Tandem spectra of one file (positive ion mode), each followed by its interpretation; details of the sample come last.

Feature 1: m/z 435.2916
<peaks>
89.060;0.17 C4H9O2+
101.096;0.05 C6H13O+
105.034;0.07 C7H5O+
107.070;0.04 C4H11O3+
111.044;0.14 C6H7O2+
127.076;0.04 C7H11O2+
145.122;0.12 C8H17O2+
149.059;0.05 C9H9O2+
155.069;1.00 C8H11O3+
156.074;0.04
157.085;0.18 C8H13O3+
163.074;0.04 C10H11O2+
163.132;0.16 C8H19O3+
173.080;0.15 C8H13O4+
215.021;0.02
217.105;0.04 C10H17O5+
255.158;0.03
261.131;0.04
317.195;0.11 C16H29O6+
</peaks>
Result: Best ion formula, uncertain: C22H43O8+. This ion alone may not settle the call. tR 6.7 min.

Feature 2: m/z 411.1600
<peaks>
95.049;0.24 C6H7O+
99.044;0.07 C5H7O2+
107.085;0.18 C8H11+
123.082;0.10 C8H11O+
131.085;0.48
149.061;0.06
149.095;0.57
167.108;0.08 C10H15O2+
171.078;0.11
197.010;0.07
209.076;0.07 C9H14NaO4+
209.116;0.05
215.016;0.06
217.143;0.08 C11H21O4+
231.098;0.13 C12H16NaO3+
257.042;0.15
267.050;0.08
269.135;0.09
273.099;0.07 C12H17O7+
291.117;0.56 C14H20NaO5+
292.118;0.08
351.139;1.00 C16H24NaO7+ loss of C2H4O2
352.146;0.18
409.219;0.12
409.254;0.24
411.159;0.62 C18H28NaO9+ (precursor)
</peaks>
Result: Ion C18H28NaO9+, likely [M+Na]+ of C18H28O9; structure open. tR 4.4 min.

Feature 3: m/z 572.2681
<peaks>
137.058;0.03
149.059;0.06 C9H9O2+
151.038;0.05 C8H7O3+
151.076;0.03
161.056;0.04
163.075;0.14 C10H11O2+
167.069;1.00 C9H11O3+
168.072;0.06
173.056;0.03
179.069;0.05 C10H11O3+
181.084;0.10 C10H13O3+
187.074;0.03
193.084;0.23 C11H13O3+
194.089;0.05
201.090;0.04
219.100;0.03
233.110;0.04
237.114;0.08
240.084;0.03
251.125;0.05 C14H19O4+
255.117;0.04
261.107;0.11
291.118;0.04
307.151;0.06
323.127;0.08
337.101;0.35
338.106;0.07
355.151;0.15
356.151;0.05 C13H26NO10+
365.133;0.25
366.137;0.05
387.179;0.11
388.133;0.04
405.189;0.13 C22H29O7+
406.192;0.04
569.324;0.04
</peaks>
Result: The ion is C27H42NO12+. Likely class: Lignan glycosides. tR 3.5 min.

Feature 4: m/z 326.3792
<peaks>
184.209;0.02
186.222;0.22 C12H28N+
187.226;0.03
326.379;1.00 C22H48N+ (precursor)
</peaks>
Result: [M]+ of C22H48N: Didecyl-dimethylammonium, CCCCCCCCCC[N+](C)(C)CCCCCCCCCC, or an isomer much like it. Likely class: Organonitrogen compounds. tR 7.9 min.
Candidates for C22H48N [M]+, with the chance of each: Didecyl-dimethylammonium, CCCCCCCCCC[N+](C)(C)CCCCCCCCCC (96%); none of these (4%)

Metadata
Source: Homo sapiens
Mass spectrometer: maXis
Preparation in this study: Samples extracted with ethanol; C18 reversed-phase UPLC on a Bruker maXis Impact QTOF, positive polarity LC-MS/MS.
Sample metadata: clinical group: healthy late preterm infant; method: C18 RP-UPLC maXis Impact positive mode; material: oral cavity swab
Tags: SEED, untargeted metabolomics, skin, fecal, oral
